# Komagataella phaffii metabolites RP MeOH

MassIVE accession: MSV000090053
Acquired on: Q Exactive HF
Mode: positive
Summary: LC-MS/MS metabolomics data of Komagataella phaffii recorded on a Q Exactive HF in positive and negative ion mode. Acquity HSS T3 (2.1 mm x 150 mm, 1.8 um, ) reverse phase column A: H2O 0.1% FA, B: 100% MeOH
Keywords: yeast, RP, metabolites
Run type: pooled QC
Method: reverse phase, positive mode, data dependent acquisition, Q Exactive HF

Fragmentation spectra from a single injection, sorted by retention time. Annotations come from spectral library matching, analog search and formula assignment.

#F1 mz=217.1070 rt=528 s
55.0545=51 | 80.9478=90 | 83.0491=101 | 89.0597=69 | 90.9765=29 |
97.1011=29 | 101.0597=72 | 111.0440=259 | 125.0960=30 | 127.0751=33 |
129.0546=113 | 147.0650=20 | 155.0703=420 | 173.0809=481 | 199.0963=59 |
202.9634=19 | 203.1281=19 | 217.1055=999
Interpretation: Unassigned.

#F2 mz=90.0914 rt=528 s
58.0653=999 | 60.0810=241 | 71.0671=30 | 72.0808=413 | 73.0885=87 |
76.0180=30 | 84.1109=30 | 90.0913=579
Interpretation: Ion C4H12NO+, likely [M+H]+ of C4H11NO; structure open. Confidence 0.97.
Possible structures for C4H11NO [M+H]+ (probability): 23% Diethylhydroxylamine, CCN(O)CC | 77% not listed
Peak formulas, by exact mass: 58.0653: C3H8N+ | 60.0810: C3H10N+ | 72.0808: C4H10N+ | 90.0913: C4H12NO+ (precursor)

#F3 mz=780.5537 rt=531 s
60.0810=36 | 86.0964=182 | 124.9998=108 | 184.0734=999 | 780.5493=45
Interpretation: Lipid: PC 36:5 (C44H78NO8P, [M+H]+).
Peak formulas, by exact mass: 86.0964: C5H12N+ | 124.9998: C2H6O4P+ | 184.0734: C5H15NO4P+ | 780.5493: C44H79NO8P+ (precursor)

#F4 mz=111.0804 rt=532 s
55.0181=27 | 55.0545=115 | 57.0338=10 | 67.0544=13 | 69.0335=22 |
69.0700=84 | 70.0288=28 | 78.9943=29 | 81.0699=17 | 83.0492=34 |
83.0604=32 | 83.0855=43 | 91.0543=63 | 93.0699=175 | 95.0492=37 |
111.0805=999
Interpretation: Ion C7H11O+, likely [M+H]+ of C7H10O; structure open. Confidence 0.85.
Peak formulas, by exact mass: 55.0181: C3H3O+ | 55.0545: C4H7+ | 57.0338: C3H5O+ | 67.0544: C5H7+ | 69.0335: C4H5O+ | 69.0700: C5H9+ | 81.0699: C6H9+ | 83.0492: C5H7O+ | 83.0855: C6H11+ | 93.0699: C7H9+ | 95.0492: C6H7O+ | 111.0805: C7H11O+ (precursor)

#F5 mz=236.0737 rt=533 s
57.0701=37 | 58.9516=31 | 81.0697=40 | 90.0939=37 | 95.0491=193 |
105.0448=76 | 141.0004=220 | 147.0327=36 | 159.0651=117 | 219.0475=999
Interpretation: The ion is C12H14NO2S+. Likely class: Benzene and substituted derivatives. Confidence 1.00.
Peak formulas, by exact mass: 81.0697: C6H9+ | 95.0491: C6H7O+ | 141.0004: C6H5O2S+ | 219.0475: C12H11O2S+

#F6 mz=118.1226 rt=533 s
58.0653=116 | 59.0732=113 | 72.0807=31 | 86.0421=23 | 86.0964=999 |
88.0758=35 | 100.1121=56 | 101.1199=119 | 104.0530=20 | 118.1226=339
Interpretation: The ion is C6H16NO+. Confidence 1.00.
Peak formulas, by exact mass: 58.0653: C3H8N+ | 86.0964: C5H12N+ | 100.1121: C6H14N+ | 118.1226: C6H16NO+ (precursor)

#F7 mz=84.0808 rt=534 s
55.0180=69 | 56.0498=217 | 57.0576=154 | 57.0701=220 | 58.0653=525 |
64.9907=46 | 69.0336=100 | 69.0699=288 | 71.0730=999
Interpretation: The ion is C5H10N+. Confidence 1.00.
Peak formulas, by exact mass: 56.0498: C3H6N+ | 57.0701: C4H9+ | 58.0653: C3H8N+

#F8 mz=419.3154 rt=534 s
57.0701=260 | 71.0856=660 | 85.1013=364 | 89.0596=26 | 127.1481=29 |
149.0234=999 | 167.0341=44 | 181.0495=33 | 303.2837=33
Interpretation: Formula C26H42O4 ([M+H]+), rings plus double bonds: 6. No structure assigned.
Peak formulas, by exact mass: 57.0701: C4H9+ | 71.0856: C5H11+ | 85.1013: C6H13+ | 149.0234: C8H5O3+ | 167.0341: C8H7O4+

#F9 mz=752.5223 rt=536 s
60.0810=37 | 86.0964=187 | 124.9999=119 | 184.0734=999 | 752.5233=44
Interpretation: [M+H]+ of PC 34:5, C42H74NO8P (rule-based lipid annotation). Sum composition; the individual chains are not resolved.
Peak formulas, by exact mass: 86.0964: C5H12N+ | 124.9999: C2H6O4P+ | 184.0734: C5H15NO4P+ | 752.5233: C42H75NO8P+ (precursor)

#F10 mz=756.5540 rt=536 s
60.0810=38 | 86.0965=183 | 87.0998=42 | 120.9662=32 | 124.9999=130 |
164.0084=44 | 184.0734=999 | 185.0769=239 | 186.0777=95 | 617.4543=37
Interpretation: Level 3: PC 34:3 | C42H78NO8P | [M+H]+.
Peak formulas, by exact mass: 86.0965: C5H12N+ | 124.9999: C2H6O4P+ | 184.0734: C5H15NO4P+

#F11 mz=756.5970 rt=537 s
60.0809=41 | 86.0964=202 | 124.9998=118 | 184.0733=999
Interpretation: No annotation.

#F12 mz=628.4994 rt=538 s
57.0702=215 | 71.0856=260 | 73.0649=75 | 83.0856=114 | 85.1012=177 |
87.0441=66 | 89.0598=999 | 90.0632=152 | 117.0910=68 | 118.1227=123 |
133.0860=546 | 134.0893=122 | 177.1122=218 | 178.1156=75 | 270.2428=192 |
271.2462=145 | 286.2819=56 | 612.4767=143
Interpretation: The ion is C32H70NO10+. Likely class: Organooxygen compounds. Confidence 0.99.
Peak formulas, by exact mass: 57.0702: C4H9+ | 71.0856: C5H11+ | 73.0649: C4H9O+ | 83.0856: C6H11+ | 85.1012: C6H13+ | 87.0441: C4H7O2+ | 89.0598: C4H9O2+ | 117.0910: C6H13O2+ | 133.0860: C6H13O3+ | 177.1122: C8H17O4+ | 270.2428: C16H32NO2+

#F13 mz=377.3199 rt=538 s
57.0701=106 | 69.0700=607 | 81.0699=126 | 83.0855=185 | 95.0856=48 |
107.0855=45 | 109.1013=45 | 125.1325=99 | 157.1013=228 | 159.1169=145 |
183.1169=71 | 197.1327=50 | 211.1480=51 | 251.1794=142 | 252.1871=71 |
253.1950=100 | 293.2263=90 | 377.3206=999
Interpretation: The ion is C28H41+. Confidence 1.00.
Peak formulas, by exact mass: 57.0701: C4H9+ | 69.0700: C5H9+ | 81.0699: C6H9+ | 83.0855: C6H11+ | 95.0856: C7H11+ | 107.0855: C8H11+ | 109.1013: C8H13+ | 125.1325: C9H17+ | 157.1013: C12H13+ | 159.1169: C12H15+ | 183.1169: C14H15+ | 197.1327: C15H17+ | 211.1480: C16H19+ | 251.1794: C19H23+ | 252.1871: C19H24+• | 253.1950: C19H25+ | 293.2263: C22H29+ | 377.3206: C28H41+ (precursor)

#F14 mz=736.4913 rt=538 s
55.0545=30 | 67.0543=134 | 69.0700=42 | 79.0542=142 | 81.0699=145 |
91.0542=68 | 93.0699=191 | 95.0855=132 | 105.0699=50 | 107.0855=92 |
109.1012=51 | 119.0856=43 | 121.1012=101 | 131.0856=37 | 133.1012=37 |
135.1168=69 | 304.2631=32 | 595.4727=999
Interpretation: phosphatidylethanolamine; PE 36:6; C41H70NO8P; [M+H]+.
Peak formulas, by exact mass: 67.0543: C5H7+ | 69.0700: C5H9+ | 79.0542: C6H7+ | 81.0699: C6H9+ | 91.0542: C7H7+ | 93.0699: C7H9+ | 95.0855: C7H11+ | 105.0699: C8H9+ | 107.0855: C8H11+ | 109.1012: C8H13+ | 119.0856: C9H11+ | 121.1012: C9H13+ | 135.1168: C10H15+ | 595.4727: C39H63O4+

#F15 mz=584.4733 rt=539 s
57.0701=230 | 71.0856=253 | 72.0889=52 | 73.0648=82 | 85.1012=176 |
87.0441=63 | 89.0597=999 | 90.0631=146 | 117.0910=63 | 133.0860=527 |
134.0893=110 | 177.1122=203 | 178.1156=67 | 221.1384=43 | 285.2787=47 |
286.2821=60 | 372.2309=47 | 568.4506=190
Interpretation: Level 3: related to the [M+NH4]+ ion of Polidocanol, CCCCCCCCCCCCOCCOCCOCCOCCOCCOCCOCCOCCOCCO, with -O (-15.9949 Da). That gives C30H62O9 ([M+NH4]+). The link is tentative.
Peak formulas, by exact mass: 57.0701: C4H9+ | 71.0856: C5H11+ | 73.0648: C4H9O+ | 85.1012: C6H13+ | 87.0441: C4H7O2+ | 89.0597: C4H9O2+ | 117.0910: C6H13O2+ | 133.0860: C6H13O3+ | 177.1122: C8H17O4+ | 221.1384: C10H21O5+ | 285.2787: C18H37O2+

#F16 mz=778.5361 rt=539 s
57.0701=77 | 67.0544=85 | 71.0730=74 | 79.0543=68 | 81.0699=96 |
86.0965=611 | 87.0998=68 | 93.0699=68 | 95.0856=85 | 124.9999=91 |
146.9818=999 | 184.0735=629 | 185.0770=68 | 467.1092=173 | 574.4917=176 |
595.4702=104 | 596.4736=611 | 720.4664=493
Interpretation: Lipid PC 34:3 (C42H78NO8P, [M+Na]+); chains and positions are not fixed. Another ion of the same compound would help confirm this. Confidence 0.92.
Peak formulas, by exact mass: 57.0701: C4H9+ | 67.0544: C5H7+ | 79.0543: C6H7+ | 81.0699: C6H9+ | 86.0965: C5H12N+ | 93.0699: C7H9+ | 95.0856: C7H11+ | 146.9818: C2H5NaO4P+

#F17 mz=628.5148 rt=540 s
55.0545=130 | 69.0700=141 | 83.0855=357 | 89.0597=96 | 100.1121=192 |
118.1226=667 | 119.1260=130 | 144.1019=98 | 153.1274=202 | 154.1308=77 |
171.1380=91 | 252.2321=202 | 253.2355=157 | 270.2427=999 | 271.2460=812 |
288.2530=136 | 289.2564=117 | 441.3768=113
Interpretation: Ion C36H70NO7+, likely [M+H]+ of C36H69NO7; structure open. Confidence 0.94.
Possible structures for C36H69NO7 [M+H]+ (probability): 16% CCCCCCCC(O)CC(=O)OC(CCCCCCC)CC(=O)OC(CCCCCCC)CC(=O)NC(CO)CC(C)C (in silico) | 84% not listed
Peak formulas, by exact mass: 55.0545: C4H7+ | 69.0700: C5H9+ | 83.0855: C6H11+ | 100.1121: C6H14N+ | 118.1226: C6H16NO+ | 144.1019: C7H14NO2+ | 153.1274: C10H17O+ | 171.1380: C10H19O2+ | 252.2321: C16H30NO+ | 270.2427: C16H32NO2+ | 288.2530: C16H34NO3+

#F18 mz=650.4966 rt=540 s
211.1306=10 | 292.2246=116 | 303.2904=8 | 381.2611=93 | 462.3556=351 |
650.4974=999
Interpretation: Ion C36H69NNaO7+, likely [M+Na]+ of C36H69NO7; structure open. Likely class: Fatty Acyls. Confidence 0.97.
Peak formulas, by exact mass: 292.2246: C16H31NNaO2+ | 381.2611: C20H38NaO5+ | 462.3556: C26H49NNaO4+ | 650.4974: C36H69NNaO7+ (precursor)

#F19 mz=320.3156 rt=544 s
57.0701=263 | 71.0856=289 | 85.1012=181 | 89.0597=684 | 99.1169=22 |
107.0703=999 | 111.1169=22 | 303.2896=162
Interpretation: Ion C18H42NO3+, likely [M+NH4]+ of C18H38O3; structure open. Confidence 0.94.
Possible structures for C18H38O3 [M+NH4]+ (probability): 50% 2-(2-tetradecoxyethoxy)ethanol, CCCCCCCCCCCCCCOCCOCCO | 50% not listed
Peak formulas, by exact mass: 57.0701: C4H9+ | 71.0856: C5H11+ | 85.1012: C6H13+ | 107.0703: C4H11O3+ | 303.2896: C18H39O3+

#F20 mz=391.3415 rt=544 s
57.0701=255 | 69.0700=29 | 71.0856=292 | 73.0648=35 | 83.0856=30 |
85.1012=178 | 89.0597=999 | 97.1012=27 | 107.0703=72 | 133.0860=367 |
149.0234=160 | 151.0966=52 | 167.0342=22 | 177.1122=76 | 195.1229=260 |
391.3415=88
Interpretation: The ion is C22H47O5+. Likely class: Organooxygen compounds. Confidence 1.00.
Peak formulas, by exact mass: 57.0701: C4H9+ | 71.0856: C5H11+ | 85.1012: C6H13+ | 107.0703: C4H11O3+ | 151.0966: C6H15O4+ | 195.1229: C8H19O5+ | 391.3415: C22H47O5+ (precursor)

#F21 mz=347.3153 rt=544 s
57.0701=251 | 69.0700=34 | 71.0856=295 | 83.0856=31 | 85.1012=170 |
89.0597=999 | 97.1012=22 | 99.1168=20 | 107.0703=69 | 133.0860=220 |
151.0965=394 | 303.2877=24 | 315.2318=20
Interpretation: The ion is C20H43O4+. Likely class: Organooxygen compounds. Confidence 1.00.
Peak formulas, by exact mass: 57.0701: C4H9+ | 71.0856: C5H11+ | 85.1012: C6H13+ | 107.0703: C4H11O3+ | 151.0965: C6H15O4+

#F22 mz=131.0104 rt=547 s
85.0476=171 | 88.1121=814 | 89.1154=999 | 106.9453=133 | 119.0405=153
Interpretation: Unknown.

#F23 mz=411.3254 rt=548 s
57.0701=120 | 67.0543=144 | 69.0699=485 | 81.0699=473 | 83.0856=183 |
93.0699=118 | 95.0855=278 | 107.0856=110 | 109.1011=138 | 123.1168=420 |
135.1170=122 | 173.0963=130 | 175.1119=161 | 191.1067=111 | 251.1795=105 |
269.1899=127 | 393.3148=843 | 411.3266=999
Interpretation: The ion is C28H43O2+. Likely class: Steroids and steroid derivatives. Confidence 1.00.
Peak formulas, by exact mass: 57.0701: C4H9+ | 67.0543: C5H7+ | 69.0699: C5H9+ | 81.0699: C6H9+ | 83.0856: C6H11+ | 93.0699: C7H9+ | 95.0855: C7H11+ | 107.0856: C8H11+ | 109.1011: C8H13+ | 123.1168: C9H15+ | 135.1170: C10H15+ | 173.0963: C12H13O+ | 175.1119: C12H15O+ | 191.1067: C12H15O2+ | 251.1795: C19H23+ | 269.1899: C19H25O+ | 393.3148: C28H41O+ | 411.3266: C28H43O2+ (precursor)

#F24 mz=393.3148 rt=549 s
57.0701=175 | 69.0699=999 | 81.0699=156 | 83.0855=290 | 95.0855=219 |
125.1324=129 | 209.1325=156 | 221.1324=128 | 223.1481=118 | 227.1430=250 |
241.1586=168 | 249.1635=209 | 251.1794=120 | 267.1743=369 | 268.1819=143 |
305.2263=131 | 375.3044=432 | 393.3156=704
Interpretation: The ion is C28H41O+. Likely class: Steroids and steroid derivatives. Confidence 0.96.
Peak formulas, by exact mass: 57.0701: C4H9+ | 69.0699: C5H9+ | 81.0699: C6H9+ | 83.0855: C6H11+ | 95.0855: C7H11+ | 125.1324: C9H17+ | 209.1325: C16H17+ | 221.1324: C17H17+ | 223.1481: C17H19+ | 227.1430: C16H19O+ | 241.1586: C17H21O+ | 249.1635: C19H21+ | 251.1794: C19H23+ | 267.1743: C19H23O+ | 268.1819: C19H24O+• | 305.2263: C23H29+ | 375.3044: C28H39+ | 393.3156: C28H41O+ (precursor)

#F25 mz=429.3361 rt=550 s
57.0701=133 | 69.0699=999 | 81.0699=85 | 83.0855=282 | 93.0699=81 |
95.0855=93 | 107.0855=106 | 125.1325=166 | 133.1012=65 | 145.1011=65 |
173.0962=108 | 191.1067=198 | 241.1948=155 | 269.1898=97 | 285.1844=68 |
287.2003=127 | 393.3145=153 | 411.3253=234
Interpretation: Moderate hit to Ergosterol peroxide, CC(C)C(C)C=CC(C)C1CCC2C1(C)CCC1C23C=CC2(CC(O)CCC12C)OO3; C28H44O3 as [M+H]+. The formula is firmer than the structure.
Peak formulas, by exact mass: 57.0701: C4H9+ | 69.0699: C5H9+ | 81.0699: C6H9+ | 83.0855: C6H11+ | 93.0699: C7H9+ | 95.0855: C7H11+ | 107.0855: C8H11+ | 125.1325: C9H17+ | 133.1012: C10H13+ | 145.1011: C11H13+ | 241.1948: C18H25+ | 269.1898: C19H25O+ | 285.1844: C19H25O2+ | 287.2003: C19H27O2+ | 393.3145: C28H41O+ | 411.3253: C28H43O2+

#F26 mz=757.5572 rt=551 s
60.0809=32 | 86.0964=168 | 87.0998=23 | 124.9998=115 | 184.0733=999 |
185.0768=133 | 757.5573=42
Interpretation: Unassigned.

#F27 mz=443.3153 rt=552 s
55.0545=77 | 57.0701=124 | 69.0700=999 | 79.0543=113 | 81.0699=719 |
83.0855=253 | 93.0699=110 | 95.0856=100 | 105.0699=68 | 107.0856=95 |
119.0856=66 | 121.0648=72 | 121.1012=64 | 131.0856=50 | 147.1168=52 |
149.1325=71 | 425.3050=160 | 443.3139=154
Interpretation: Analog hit: Ergosterol peroxide | CC(C)C(C)C=CC(C)C1CCC2C1(C)CCC1C23C=CC2(CC(O)CCC12C)OO3 | [M+H]+ | delta +13.9793 | +O -H2. That gives C28H42O4 ([M+H]+). Probably CH2 oxidized to a carbonyl; the site is not known. The link is tentative.
Peak formulas, by exact mass: 55.0545: C4H7+ | 57.0701: C4H9+ | 69.0700: C5H9+ | 79.0543: C6H7+ | 81.0699: C6H9+ | 83.0855: C6H11+ | 93.0699: C7H9+ | 95.0856: C7H11+ | 105.0699: C8H9+ | 107.0856: C8H11+ | 119.0856: C9H11+ | 121.0648: C8H9O+ | 121.1012: C9H13+ | 131.0856: C10H11+ | 147.1168: C11H15+ | 443.3139: C28H43O4+ (precursor)

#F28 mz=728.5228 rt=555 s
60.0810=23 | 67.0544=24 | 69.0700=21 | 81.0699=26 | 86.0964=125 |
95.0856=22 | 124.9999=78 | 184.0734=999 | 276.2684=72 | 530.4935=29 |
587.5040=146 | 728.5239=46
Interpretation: The ion is C40H75NO8P+. Confidence 0.96.
Peak formulas, by exact mass: 86.0964: C5H12N+ | 124.9999: C2H6O4P+ | 184.0734: C5H15NO4P+ | 276.2684: C19H34N+ | 587.5040: C38H67O4+ | 728.5239: C40H75NO8P+ (precursor)

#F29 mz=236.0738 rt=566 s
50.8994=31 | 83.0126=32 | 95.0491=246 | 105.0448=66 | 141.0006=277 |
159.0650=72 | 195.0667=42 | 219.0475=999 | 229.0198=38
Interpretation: The ion is C12H14NO2S+. Likely class: Benzene and substituted derivatives. Confidence 1.00.
Peak formulas, by exact mass: 95.0491: C6H7O+ | 141.0006: C6H5O2S+ | 219.0475: C12H11O2S+
